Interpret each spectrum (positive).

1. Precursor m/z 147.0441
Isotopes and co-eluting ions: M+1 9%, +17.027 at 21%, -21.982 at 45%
peaks = [(61.0549, 43), (84.0811, 51), (91.0542, 364, "C7H7+ (loss of C2O2)"), (112.1021, 39), (119.0492, 999, "C8H7O+ (loss of CO)"), (123.9645, 59), (142.1853, 43), (147.0441, 680, "C9H7O2+ precursor")]
Interpretation: Ion formula C9H7O2+; adduct and structure open. Confidence 1.00. It comes off at 407 s. Collision energy 30.

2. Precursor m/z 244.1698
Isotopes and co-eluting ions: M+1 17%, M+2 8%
peaks = [(72.0070, 5), (72.0813, 8, "C4H10N+"), (86.0966, 26, "C5H12N+"), (133.0646, 35, "C9H9O+"), (145.0649, 24, "C10H9O+ (loss of C6H13N)"), (146.1175, 8), (157.0653, 19, "C11H9O+ (loss of C5H13N)"), (159.0802, 9, "C11H11O+ (loss of C5H11N)"), (181.0079, 6), (199.0186, 8), (199.1114, 112, "C14H15O+ (loss of C2H7N)"), (201.1273, 112, "C14H17O+ (loss of C2H5N)"), (215.1436, 7, "C15H19O+ (loss of CH3N)"), (227.1432, 7, "C16H19O+ (loss of NH3)"), (244.1696, 999, "C16H22NO+ precursor")]
Interpretation: Likely formula C16H21NO ([M+H]+, ion C16H22NO+). Class: Morphinans. Confidence 0.97. It comes off at 406 s. Collision energy 30.
Ranked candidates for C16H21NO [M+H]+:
- O=C1C=CC2=C(C1)C13CCCCC1C(C2)NCC3 0.46
- Oc1ccc2c(c1)C13CCCCC1(CCN3)CC2 0.17
- O=C1CC=CC2=C1CC1NCCC23CCCCC13 0.14
- something else 0.23

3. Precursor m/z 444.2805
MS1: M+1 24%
peaks = [(57.0344, 51, "C3H5O+"), (67.9924, 112), (67.9963, 100), (73.0288, 108, "C3H5O2+"), (73.0473, 43), (84.0725, 33), (86.0967, 74), (87.0443, 56, "C4H7O2+"), (89.0599, 396, "C4H9O2+"), (91.0576, 47), (101.0598, 999, "C5H9O2+"), (132.1017, 37), (133.0856, 205), (145.0862, 45, "C7H13O3+"), (167.0556, 43, "C5H11O6+"), (177.1124, 53, "C8H17O4+"), (233.1384, 39), (311.1930, 34), (359.0285, 57), (399.2193, 36), (427.4245, 33), (444.2807, 306, "C19H42NO10+ precursor")]
Interpretation: Likely formula C19H38O10 ([M+NH4]+, ion C19H42NO10+). Confidence 0.95. It comes off at 405 s. Collision energy 30.
Ranked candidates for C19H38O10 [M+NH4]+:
- CCOC(=O)CCOCCOCCOCCOCCOCCOCCOCCO 0.18
- OCCOCCOCCOCCOCCOCCOCCOCCOCC1CO1 0.07
- CC(=O)COCCOCCOCCOCCOCCOCCOCCOCCO (in silico) 0.04
- CCC(=O)OCCOCCOCCOCCOCCOCCOCCOCCO (in silico) 0.03
- something else 0.68

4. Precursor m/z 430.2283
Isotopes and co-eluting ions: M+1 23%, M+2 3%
peaks = [(59.0497, 35), (73.0288, 999, "C3H5O2+"), (87.0441, 108, "C4H7O2+"), (89.0597, 189, "C4H9O2+"), (103.0389, 300, "C4H7O3+"), (117.0544, 35), (133.0859, 98), (147.0648, 35), (191.0907, 38), (219.0868, 44, "C9H15O6+"), (385.2057, 75, "C16H33O10+ (loss of CH3NO)"), (395.1906, 258, "C17H31O10+ (loss of H2O + NH3)"), (413.2017, 54, "C17H33O11+ (loss of NH3)"), (430.2272, 186, "C17H36NO11+ precursor")]
Interpretation: Likely formula C17H32O11 ([M+NH4]+, ion C17H36NO11+). Class: Carboxylic acids and derivatives. Confidence 0.73. It comes off at 408 s. Collision energy 30.
Ranked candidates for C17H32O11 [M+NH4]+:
- O=COCCOCCOCCOCCOCCOCCOCCOCC(=O)O (in silico) 0.09
- COC(=O)COCCOCCOCCOCCOCCOCCOCC(=O)O 0.04
- something else 0.87

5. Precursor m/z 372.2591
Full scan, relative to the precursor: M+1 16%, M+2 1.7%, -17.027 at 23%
peaks = [(59.0498, 197, "C3H7O+"), (73.0289, 40), (86.0963, 46), (87.0440, 104, "C4H7O2+"), (89.0597, 999, "C4H9O2+"), (91.0573, 38), (103.0752, 79, "C5H11O2+"), (117.0545, 43, "C5H9O3+"), (133.0858, 642), (147.1016, 49, "C7H15O3+"), (177.1118, 100, "C8H17O4+"), (239.1488, 114, "C10H23O6+"), (297.1915, 178, "C13H29O7+ (loss of C3H9NO)"), (355.1949, 32), (355.2325, 487, "C16H35O8+ (loss of NH3)"), (356.2375, 32)]
Interpretation: Likely formula C16H34O8 ([M+NH4]+, ion C16H38NO8+). Class: Organooxygen compounds. Confidence 0.97. It comes off at 403 s. Collision energy 30.
Ranked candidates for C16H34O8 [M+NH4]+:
- COCCOCCOCCOCCOCCOCCOCCOC 0.08
- CC(O)COC(C)COCCOCCOCCOCCOCCO (in silico) 0.06
- OCCCOCCOCCOCCOCCOCCOCCCO 0.04
- something else 0.82

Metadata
Acquired on: Thermo Scientific Q Exactive Plus
Repository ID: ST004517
